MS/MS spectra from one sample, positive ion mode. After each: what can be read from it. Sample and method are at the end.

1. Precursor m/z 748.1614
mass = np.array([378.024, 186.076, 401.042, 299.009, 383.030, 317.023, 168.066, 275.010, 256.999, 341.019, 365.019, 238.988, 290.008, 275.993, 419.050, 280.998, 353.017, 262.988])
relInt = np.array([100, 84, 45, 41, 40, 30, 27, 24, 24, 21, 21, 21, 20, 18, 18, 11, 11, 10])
Not annotated. Eluted at 2.0 min.

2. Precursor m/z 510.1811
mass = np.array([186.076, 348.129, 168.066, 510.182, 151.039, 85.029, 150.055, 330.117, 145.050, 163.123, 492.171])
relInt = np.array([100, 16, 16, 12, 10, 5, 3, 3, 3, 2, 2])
Composition C20H32NO14+; not identified further. Class: Organooxygen compounds. (p = 0.98). Eluted at 2.2 min.
Peak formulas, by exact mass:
  85.029 C4H5O2+
  151.039 C8H7O3+
  168.066 C8H10NO3+
  186.076 C8H12NO4+
  348.129 C14H22NO9+ (C6H10O5 lost)
  510.182 C20H32NO14+ (precursor)

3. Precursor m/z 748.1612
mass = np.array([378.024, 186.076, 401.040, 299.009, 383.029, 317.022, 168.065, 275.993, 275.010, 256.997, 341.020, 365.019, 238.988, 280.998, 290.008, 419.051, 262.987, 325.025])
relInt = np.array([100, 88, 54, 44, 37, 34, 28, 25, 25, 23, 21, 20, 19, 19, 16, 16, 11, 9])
Not annotated. Eluted at 2.2 min.

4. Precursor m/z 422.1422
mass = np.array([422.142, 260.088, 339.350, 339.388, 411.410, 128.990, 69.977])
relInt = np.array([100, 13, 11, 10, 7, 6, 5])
Unknown. Eluted at 3.0 min.

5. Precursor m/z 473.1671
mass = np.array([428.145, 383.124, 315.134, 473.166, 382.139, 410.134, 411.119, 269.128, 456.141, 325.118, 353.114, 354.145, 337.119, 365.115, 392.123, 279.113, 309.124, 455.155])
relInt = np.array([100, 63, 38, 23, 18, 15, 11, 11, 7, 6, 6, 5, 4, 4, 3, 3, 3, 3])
Ion C22H25N4O8+, likely [M+H]+ of C22H24N4O8; structure open. Class: Carboxylic acids and derivatives. (p = 0.99). Eluted at 3.1 min.
Structure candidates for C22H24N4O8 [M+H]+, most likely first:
  NC(=O)C(O)C1NC(=O)C(N)Cc2ccc(O)c(c2)Oc2cccc(c2)CC(C(=O)O)NC1=O, p=0.30
  NC(=O)C(O)C1N=C(O)C(N)Cc2ccc(O)c(c2)Oc2ccc(cc2)CC(C(=O)O)N=C1O, p=0.12
  something else, p=0.58
Peak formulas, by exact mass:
  269.128 C16H17N2O2+
  315.134 C17H19N2O4+ (C5H6N2O4 lost)
  325.118 C18H17N2O4+ (C4H8N2O4 lost)
  337.119 C19H17N2O4+ (C3H8N2O4 lost)
  353.114 C19H17N2O5+ (C3H8N2O3 lost)
  354.145 C19H20N3O4+ (C3H5NO4 lost)
  382.139 C20H20N3O5+ (C2H5NO3 lost)
  383.124 C20H19N2O6+ (C2H6N2O2 lost)
  410.134 C21H20N3O6+ (CH5NO2 lost)
  411.119 C21H19N2O7+ (CH6N2O lost)
  428.145 C21H22N3O7+ (CH3NO lost)
  456.141 C22H22N3O8+ (NH3 lost)
  473.166 C22H25N4O8+ (precursor)

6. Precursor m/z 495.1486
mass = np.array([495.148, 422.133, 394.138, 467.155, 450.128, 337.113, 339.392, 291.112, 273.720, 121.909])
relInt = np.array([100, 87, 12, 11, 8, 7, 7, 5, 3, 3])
Ion C22H24N4NaO8+, likely [M+Na]+ of C22H24N4O8; structure open. Class: Carboxylic acids and derivatives. (p = 0.98). Eluted at 3.1 min.
Structure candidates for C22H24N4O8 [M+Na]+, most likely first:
  NC(=O)C(O)C1NC(=O)C(N)Cc2ccc(O)c(c2)Oc2cccc(c2)CC(C(=O)O)NC1=O, p=0.30
  NC(=O)C(O)C1N=C(O)C(N)Cc2ccc(O)c(c2)Oc2ccc(cc2)CC(C(=O)O)N=C1O, p=0.04
  something else, p=0.66
Peak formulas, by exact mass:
  291.112 C16H16N2NaO2+
  394.138 C19H21N3NaO5+ (C3H3NO3 lost)
  422.133 C20H21N3NaO6+ (C2H3NO2 lost)
  450.128 C21H21N3NaO7+ (CH3NO lost)
  467.155 C21H24N4NaO7+ (CO lost)
  495.148 C22H24N4NaO8+ (precursor)

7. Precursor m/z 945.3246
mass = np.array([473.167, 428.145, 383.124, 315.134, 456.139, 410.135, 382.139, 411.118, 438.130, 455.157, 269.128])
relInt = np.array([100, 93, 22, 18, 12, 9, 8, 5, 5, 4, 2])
No annotation. Eluted at 3.1 min.

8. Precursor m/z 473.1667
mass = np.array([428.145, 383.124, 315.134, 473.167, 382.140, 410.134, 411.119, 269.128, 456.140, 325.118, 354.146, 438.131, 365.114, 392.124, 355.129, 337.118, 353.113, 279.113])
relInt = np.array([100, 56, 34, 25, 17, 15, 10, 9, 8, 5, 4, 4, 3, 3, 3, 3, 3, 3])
Ion C22H25N4O8+, likely [M+H]+ of C22H24N4O8; structure open. Class: Carboxylic acids and derivatives. (p = 0.99). Eluted at 3.2 min.
Structure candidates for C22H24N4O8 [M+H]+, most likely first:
  NC(=O)C(O)C1NC(=O)C(N)Cc2ccc(O)c(c2)Oc2cccc(c2)CC(C(=O)O)NC1=O, p=0.30
  NC(=O)C(O)C1N=C(O)C(N)Cc2ccc(O)c(c2)Oc2ccc(cc2)CC(C(=O)O)N=C1O, p=0.12
  something else, p=0.58
Peak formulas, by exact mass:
  269.128 C16H17N2O2+
  315.134 C17H19N2O4+ (C5H6N2O4 lost)
  325.118 C18H17N2O4+ (C4H8N2O4 lost)
  382.140 C20H20N3O5+ (C2H5NO3 lost)
  383.124 C20H19N2O6+ (C2H6N2O2 lost)
  410.134 C21H20N3O6+ (CH5NO2 lost)
  411.119 C21H19N2O7+ (CH6N2O lost)
  428.145 C21H22N3O7+ (CH3NO lost)
  456.140 C22H22N3O8+ (NH3 lost)
  473.167 C22H25N4O8+ (precursor)

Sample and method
Organism: Bauhinia tomentosa
Acquired on: Orbitrap Fusion
Preparation in this study: Methanolic extracts of plant tissue analysed on an Orbitrap Fusion mass spectrometer.
This injection: method: Orbitrap Fusion; extract: methanol; material: seed
Title: Moroidin producing plant extracts
Keywords: moroidin
